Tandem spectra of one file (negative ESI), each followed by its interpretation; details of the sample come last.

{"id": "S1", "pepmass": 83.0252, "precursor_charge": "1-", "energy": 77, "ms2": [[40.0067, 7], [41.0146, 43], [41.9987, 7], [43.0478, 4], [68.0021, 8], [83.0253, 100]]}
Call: Ion C3H3N2O-, likely [M-H]- of C3H4N2O; structure open. Confidence 0.98. RT 960 s.
Structure candidates for C3H4N2O [M-H]-, most likely first: N-cyanoacetamide, CC(=O)NC#N, p=0.43; other, p=0.57
Peak formulas, by exact mass: 83.0253 = C3H3N2O- (precursor); 68.0021 = C2N2O-•; 41.9987 = CNO- (loss of C2H3N)

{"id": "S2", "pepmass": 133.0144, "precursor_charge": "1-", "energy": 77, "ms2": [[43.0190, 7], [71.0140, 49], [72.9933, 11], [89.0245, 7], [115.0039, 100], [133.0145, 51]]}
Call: [M-H]- of Malic acid (C4H6O5); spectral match. OC(CC(=O)O)C(=O)O. (Hydroxy acids and derivatives). RT 960 s.
Peak formulas, by exact mass: 133.0145 = C4H5O5- (precursor); 115.0039 = C4H3O4- (loss of H2O); 89.0245 = C3H5O3- (loss of CO2); 72.9933 = C2HO3- (loss of C2H4O2); 71.0140 = C3H3O2- (loss of CH2O3); 43.0190 = C2H3O- (loss of C2H2O4)

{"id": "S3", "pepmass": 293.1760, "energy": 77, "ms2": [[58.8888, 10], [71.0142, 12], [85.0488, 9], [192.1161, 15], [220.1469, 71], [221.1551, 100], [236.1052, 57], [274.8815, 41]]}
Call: Unknown. RT 961 s.

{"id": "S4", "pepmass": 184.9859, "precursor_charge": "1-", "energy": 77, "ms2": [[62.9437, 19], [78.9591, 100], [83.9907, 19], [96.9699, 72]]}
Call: Ion C3H6O7P-, likely [M-H]- of C3H7O7P; structure open. Confidence 0.95. RT 963 s.
Structure candidates for C3H7O7P [M-H]-, most likely first: 3-phosphoglyceric acid, O=C(O)C(O)COP(=O)(O)O, p=0.11; 2-phosphoglyceric acid, O=C(O)C(CO)OP(=O)(O)O, p=0.11; other, p=0.78
Peak formulas, by exact mass: 96.9699 = H2O4P- (loss of C3H4O3); 78.9591 = O3P-

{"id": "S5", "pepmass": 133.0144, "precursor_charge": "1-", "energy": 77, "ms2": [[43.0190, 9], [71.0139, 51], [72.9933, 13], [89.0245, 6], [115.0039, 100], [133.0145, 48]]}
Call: [M-H]-, C4H6O5, O=C(O)CC(O)C(=O)O, Malic acid [level 2]. (Organic acids and derivatives / Hydroxy acids and derivatives). RT 963 s.
Peak formulas, by exact mass: 133.0145 = C4H5O5- (precursor); 115.0039 = C4H3O4- (loss of H2O); 89.0245 = C3H5O3- (loss of CO2); 72.9933 = C2HO3- (loss of C2H4O2); 71.0139 = C3H3O2- (loss of CH2O3); 43.0190 = C2H3O- (loss of C2H2O4)

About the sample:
Sample origin: Escherichia coli
Acquired on: Thermo Orbitrap Exploris 240
Time: 0 h
Material: bacterial cell pellet
Dose: 4x MIC
Strain: clinical isolate
Project: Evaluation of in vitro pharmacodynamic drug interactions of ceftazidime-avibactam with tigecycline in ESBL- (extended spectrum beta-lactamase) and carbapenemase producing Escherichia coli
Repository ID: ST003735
